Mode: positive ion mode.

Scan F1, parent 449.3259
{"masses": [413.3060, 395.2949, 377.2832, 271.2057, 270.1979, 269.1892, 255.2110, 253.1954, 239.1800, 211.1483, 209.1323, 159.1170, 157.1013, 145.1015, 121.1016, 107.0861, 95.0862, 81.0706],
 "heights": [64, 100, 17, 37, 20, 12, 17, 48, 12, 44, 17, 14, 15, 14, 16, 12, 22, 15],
 "ann": ["C27H41O3+ (loss of 2 H2O)", "C27H39O2+ (loss of 3 H2O)", "", "C19H27O+", "C19H26O+•", "", "C19H27+", "", "C18H23+", "C16H19+", "C16H17+", "C12H15+", "C12H13+", "C11H13+", "", "C8H11+", "C7H11+", "C6H9+"]}
Which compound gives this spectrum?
Ion formula C27H45O5+; adduct and structure open. RT 4.5 min.
Candidates, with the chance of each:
- CC(CCCC(C)C1C(O)CC2C3C(O)CC4CC(O)CCC4(C)C3CC(O)C21C)C(=O)O as [M+H-H2O]+ (15%)
- 7beta,12alpha-Dihydroxy-3-oxo-5beta-cholestan-26-oic acid, CC(CCCC(C)C1CCC2C3C(O)CC4CC(=O)CCC4(C)C3CC(O)C12C)C(=O)O as [M+H]+ (7%)
- something else (78%)

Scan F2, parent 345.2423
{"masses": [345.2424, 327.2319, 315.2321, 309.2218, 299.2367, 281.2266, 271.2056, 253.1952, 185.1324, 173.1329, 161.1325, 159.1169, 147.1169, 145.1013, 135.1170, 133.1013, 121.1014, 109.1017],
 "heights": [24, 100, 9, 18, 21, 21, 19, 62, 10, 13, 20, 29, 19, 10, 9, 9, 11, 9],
 "ann": ["precursor", "C22H31O2+ (loss of H2O)", "C21H31O2+ (loss of CH2O)", "C22H29O+ (loss of 2 H2O)", "C21H31O+ (loss of CH2O2)", "C21H29+ (loss of CH2O2 + H2O)", "C19H27O+ (loss of C3H6O2)", "C19H25+ (loss of C3H8O3)", "C14H17+", "C13H17+", "C12H17+", "C12H15+", "C11H15+", "C11H13+", "", "", "", "C8H13+"]}
Best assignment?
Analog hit: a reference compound | CC1(C(=O)O)CCCC2(C)C1CCC13CC(CCC21)C1(CO)OC31 | [M+H-H2O]+ | delta +28.0313 | +C2H4. That gives C22H33O3+. The formula is firmer than the structure. RT 4.5 min.

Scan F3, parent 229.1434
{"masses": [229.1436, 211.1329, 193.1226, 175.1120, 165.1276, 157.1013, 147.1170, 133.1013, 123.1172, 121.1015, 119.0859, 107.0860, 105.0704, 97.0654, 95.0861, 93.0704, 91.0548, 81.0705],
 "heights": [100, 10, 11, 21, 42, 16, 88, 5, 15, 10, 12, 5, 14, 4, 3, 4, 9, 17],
 "ann": ["precursor", "", "C12H17O2+ (loss of 2 H2O)", "C12H15O+ (loss of 3 H2O)", "C11H17O+ (loss of CH2O2 + H2O)", "C12H13+ (loss of H8O4)", "C11H15+ (loss of CH6O4)", "", "C9H15+", "", "C9H11+", "C8H11+", "C8H9+", "C6H9O+", "C7H11+", "C7H9+", "C7H7+", "C6H9+"]}
What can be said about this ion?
[M+H]+ of C12H20O4. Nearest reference: FA 12:2;O2; the fit is partial. RT 3.7 min.

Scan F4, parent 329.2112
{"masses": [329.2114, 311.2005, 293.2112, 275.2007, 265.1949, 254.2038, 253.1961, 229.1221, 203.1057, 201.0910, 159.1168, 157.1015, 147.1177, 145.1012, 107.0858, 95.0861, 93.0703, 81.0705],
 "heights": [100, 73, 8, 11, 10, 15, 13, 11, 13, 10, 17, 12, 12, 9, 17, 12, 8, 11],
 "ann": ["precursor", "C21H27O2+ (loss of H2O)", "", "C18H27O2+ (loss of C3H2O)", "C20H25+ (loss of CH2O2 + H2O)", "C19H26+•", "C19H25+ (loss of C2H4O3)", "C15H17O2+", "", "C13H13O2+", "C12H15+", "C12H13+", "C11H15+", "C11H13+", "C8H11+", "C7H11+", "C7H9+", "C6H9+"]}
Annotation?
Ion formula C21H29O3+; adduct and structure open. Class: Steroids and steroid derivatives. RT 4.3 min.

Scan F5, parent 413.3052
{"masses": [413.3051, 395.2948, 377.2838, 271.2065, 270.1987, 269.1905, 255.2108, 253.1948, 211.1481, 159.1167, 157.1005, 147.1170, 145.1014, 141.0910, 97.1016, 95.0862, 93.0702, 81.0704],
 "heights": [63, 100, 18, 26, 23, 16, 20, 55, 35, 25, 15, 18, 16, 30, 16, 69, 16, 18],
 "ann": ["precursor", "C27H39O2+ (loss of H2O)", "C27H37O+ (loss of 2 H2O)", "C19H27O+", "C19H26O+•", "C19H25O+", "C19H27+", "C19H25+", "C16H19+", "C12H15+", "", "C11H15+", "C11H13+", "C8H13O2+", "C7H13+", "C7H11+", "C7H9+", "C6H9+"]}
Annotation?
Ion formula C27H41O3+; adduct and structure open. May be an in-source fragment. RT 4.5 min.

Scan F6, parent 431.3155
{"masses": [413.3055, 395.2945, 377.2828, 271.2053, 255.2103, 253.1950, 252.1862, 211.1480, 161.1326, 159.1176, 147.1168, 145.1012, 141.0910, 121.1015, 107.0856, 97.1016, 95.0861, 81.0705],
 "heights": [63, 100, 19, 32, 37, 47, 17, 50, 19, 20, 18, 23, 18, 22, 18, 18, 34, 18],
 "ann": ["C27H41O3+ (loss of H2O)", "C27H39O2+ (loss of 2 H2O)", "", "C19H27O+", "", "C19H25+", "", "C16H19+", "C12H17+", "C12H15+", "C11H15+", "C11H13+", "C8H13O2+", "", "C8H11+", "C7H13+", "C7H11+", "C6H9+"]}
Annotation?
Ion formula C27H43O4+; adduct and structure open. Class: Steroids and steroid derivatives. RT 4.5 min.

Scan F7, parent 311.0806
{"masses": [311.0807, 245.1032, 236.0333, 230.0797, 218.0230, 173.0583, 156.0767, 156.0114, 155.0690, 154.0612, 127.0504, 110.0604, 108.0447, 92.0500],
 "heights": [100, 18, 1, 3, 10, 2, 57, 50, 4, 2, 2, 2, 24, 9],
 "ann": ["precursor", "C12H13N4O2+ (loss of H2O2S)", "", "", "C6H8N3O4S+ (loss of C6H7N)", "", "C6H10N3O2+", "C6H6NO2S+", "", "C6H8N3O2+", "C5H7N2O2+", "C6H8NO+", "C6H6NO+", "C6H6N+"]}
Annotation?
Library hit: Sulfadimethoxine; C12H14N4O4S; [M+H]+; COc1cc(NS(=O)(=O)c2ccc(N)cc2)nc(OC)n1. Regioisomers cannot be ruled out by MS2. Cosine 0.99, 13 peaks. RT 4.0 min.

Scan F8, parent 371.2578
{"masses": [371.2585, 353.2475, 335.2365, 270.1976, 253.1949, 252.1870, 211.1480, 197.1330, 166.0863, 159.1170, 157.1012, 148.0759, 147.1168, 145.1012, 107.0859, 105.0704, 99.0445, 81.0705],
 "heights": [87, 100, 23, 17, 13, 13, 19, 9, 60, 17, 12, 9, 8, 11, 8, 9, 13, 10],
 "ann": ["precursor", "C24H33O2+ (loss of H2O)", "", "C19H26O+•", "C19H25+", "C19H24+•", "C16H19+", "C15H17+", "", "C12H15+", "C12H13+", "", "C11H15+", "C11H13+", "C8H11+", "C8H9+", "C5H7O2+", "C6H9+"]}
What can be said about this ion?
Ion formula C24H35O3+; adduct and structure open. Class: Steroids and steroid derivatives. RT 4.1 min.

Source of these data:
Sample origin: Mus musculus
Mass spectrometer: Q Exactive
Time: day 19
Health: healthy
Material: feces
Diet phase: returned to normal diet
Treatment: iron-supplemented diet (0.6% Fe)
Extract: methanol-water (4:1)
Method: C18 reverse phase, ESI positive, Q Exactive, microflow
Title: 09182020 Mouse diet study microflow
Accession: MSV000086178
